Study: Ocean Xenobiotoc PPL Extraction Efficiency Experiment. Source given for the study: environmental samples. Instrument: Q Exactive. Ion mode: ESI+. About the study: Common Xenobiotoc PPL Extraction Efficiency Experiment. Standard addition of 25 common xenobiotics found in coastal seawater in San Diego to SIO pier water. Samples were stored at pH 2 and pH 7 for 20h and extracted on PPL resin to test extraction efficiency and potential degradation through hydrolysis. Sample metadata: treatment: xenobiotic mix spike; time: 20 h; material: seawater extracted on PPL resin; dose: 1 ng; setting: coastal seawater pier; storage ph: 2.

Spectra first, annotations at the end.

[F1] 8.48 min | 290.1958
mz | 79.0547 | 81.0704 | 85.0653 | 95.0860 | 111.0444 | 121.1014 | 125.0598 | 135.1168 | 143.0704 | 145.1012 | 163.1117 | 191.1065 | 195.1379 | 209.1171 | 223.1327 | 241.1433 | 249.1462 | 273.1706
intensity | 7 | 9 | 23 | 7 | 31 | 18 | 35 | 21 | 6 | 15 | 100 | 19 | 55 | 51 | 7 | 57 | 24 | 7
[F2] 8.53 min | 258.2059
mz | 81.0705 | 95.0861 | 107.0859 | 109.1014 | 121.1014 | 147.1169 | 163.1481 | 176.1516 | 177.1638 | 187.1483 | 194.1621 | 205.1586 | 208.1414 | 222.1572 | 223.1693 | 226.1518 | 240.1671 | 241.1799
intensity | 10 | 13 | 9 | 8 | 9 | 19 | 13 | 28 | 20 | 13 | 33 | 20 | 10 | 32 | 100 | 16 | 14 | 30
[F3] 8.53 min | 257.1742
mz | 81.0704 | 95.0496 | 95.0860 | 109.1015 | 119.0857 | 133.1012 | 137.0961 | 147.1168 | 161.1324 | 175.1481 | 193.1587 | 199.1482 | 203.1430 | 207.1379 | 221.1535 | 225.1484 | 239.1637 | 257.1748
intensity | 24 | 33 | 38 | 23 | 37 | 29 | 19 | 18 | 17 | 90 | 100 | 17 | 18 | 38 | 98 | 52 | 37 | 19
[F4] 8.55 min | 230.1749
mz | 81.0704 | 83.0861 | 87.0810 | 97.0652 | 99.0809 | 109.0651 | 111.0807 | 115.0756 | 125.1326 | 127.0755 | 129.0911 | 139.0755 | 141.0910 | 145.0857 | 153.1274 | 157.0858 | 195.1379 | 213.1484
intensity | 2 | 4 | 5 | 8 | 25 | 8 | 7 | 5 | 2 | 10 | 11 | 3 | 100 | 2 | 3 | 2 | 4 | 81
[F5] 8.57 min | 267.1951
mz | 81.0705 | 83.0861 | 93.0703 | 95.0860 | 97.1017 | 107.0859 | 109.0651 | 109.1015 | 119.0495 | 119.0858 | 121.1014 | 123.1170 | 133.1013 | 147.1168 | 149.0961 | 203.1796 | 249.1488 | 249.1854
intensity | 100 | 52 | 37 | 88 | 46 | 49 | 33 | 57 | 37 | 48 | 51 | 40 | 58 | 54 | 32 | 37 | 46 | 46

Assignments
F1 (290.1958): C14H28NO5+; most likely C14H24O5 as [M+NH4]+. No structure assigned.
Peak assignments: 79.0547 C6H7+; 81.0704 C6H9+; 85.0653 C5H9O+; 95.0860 C7H11+ (C7H17NO5 lost); 111.0444 C6H7O2+ (C8H21NO3 lost); 125.0598 C7H9O2+ (C7H19NO3 lost); 135.1168 C10H15+ (C4H13NO5 lost); 143.0704 C7H11O3+ (C7H17NO2 lost); 145.1012 C11H13+ (C3H15NO5 lost); 163.1117 C11H15O+ (C3H13NO4 lost); 191.1065 C12H15O2+ (C2H13NO3 lost); 195.1379 C12H19O2+ (C2H9NO3 lost); 209.1171 C12H17O3+ (C2H11NO2 lost); 223.1327 C13H19O3+ (CH9NO2 lost); 241.1433 C13H21O4+ (CH7NO lost); 273.1706 C14H25O5+ (NH3 lost)
Possible structures for C14H24O5 [M+NH4]+ (probability): dimethyl 6-oxododecanedioate, COC(=O)CCCCCC(=O)CCCCC(=O)OC: 10%; none of these: 90%
F2 (258.2059): C14H28NO3+; most likely C14H24O3 as [M+NH4]+. No structure assigned.
Peak assignments: 81.0705 C6H9+ (C8H19NO3 lost); 95.0861 C7H11+ (C7H17NO3 lost); 107.0859 C8H11+ (C6H17NO3 lost); 109.1014 C8H13+ (C6H15NO3 lost); 147.1169 C11H15+ (C3H13NO3 lost); 163.1481 C12H19+ (C2H9NO3 lost); 177.1638 C13H21+ (CH7NO3 lost); 187.1483 C14H19+ (H9NO3 lost); 205.1586 C14H21O+ (2 H2O + NH3 lost); 223.1693 C14H23O2+ (H2O + NH3 lost); 241.1799 C14H25O3+ (NH3 lost)
F3 (257.1742): Ion formula C14H25O4+; adduct and structure open. Likely class: Fatty Acyls.
Peak assignments: 81.0704 C6H9+ (C8H16O4 lost); 95.0496 C6H7O+ (C8H18O3 lost); 95.0860 C7H11+ (C7H14O4 lost); 109.1015 C8H13+ (C6H12O4 lost); 119.0857 C9H11+ (C5H14O4 lost); 137.0961 C9H13O+ (C5H12O3 lost); 147.1168 C11H15+ (C3H10O4 lost); 161.1324 C12H17+ (C2H8O4 lost); 175.1481 C13H19+ (CH6O4 lost); 193.1587 C13H21O+ (CH2O2 + H2O lost); 203.1430 C14H19O+ (3 H2O lost); 207.1379 C13H19O2+ (CH6O2 lost); 221.1535 C14H21O2+ (2 H2O lost); 225.1484 C13H21O3+ (CH4O lost); 257.1748 C14H25O4+ (precursor)
F4 (230.1749): C12H24NO3+; most likely C12H20O3 as [M+NH4]+. No structure assigned.
Peak assignments: 83.0861 C6H11+ (C6H13NO3 lost); 87.0810 C5H11O+ (C7H13NO2 lost); 97.0652 C6H9O+ (C6H15NO2 lost); 99.0809 C6H11O+ (C6H13NO2 lost); 109.0651 C7H9O+ (C5H15NO2 lost); 111.0807 C7H11O+ (C5H13NO2 lost); 115.0756 C6H11O2+ (C6H13NO lost); 127.0755 C7H11O2+ (C5H13NO lost); 129.0911 C7H13O2+ (C5H11NO lost); 141.0910 C8H13O2+ (C4H11NO lost); 195.1379 C12H19O2+ (H2O + NH3 lost); 213.1484 C12H21O3+ (NH3 lost)
F5 (267.1951): Ion formula C16H27O3+; adduct and structure open.
Peak assignments: 81.0705 C6H9+ (C10H18O3 lost); 83.0861 C6H11+ (C10H16O3 lost); 93.0703 C7H9+ (C9H18O3 lost); 95.0860 C7H11+ (C9H16O3 lost); 97.1017 C7H13+ (C9H14O3 lost); 107.0859 C8H11+ (C8H16O3 lost); 109.0651 C7H9O+ (C9H18O2 lost); 109.1015 C8H13+ (C8H14O3 lost); 119.0495 C8H7O+ (C8H20O2 lost); 119.0858 C9H11+ (C7H16O3 lost); 123.1170 C9H15+ (C7H12O3 lost); 147.1168 C11H15+ (C5H12O3 lost); 149.0961 C10H13O+ (C6H14O2 lost); 203.1796 C15H23+ (CH2O2 + H2O lost); 249.1854 C16H25O2+ (H2O lost)
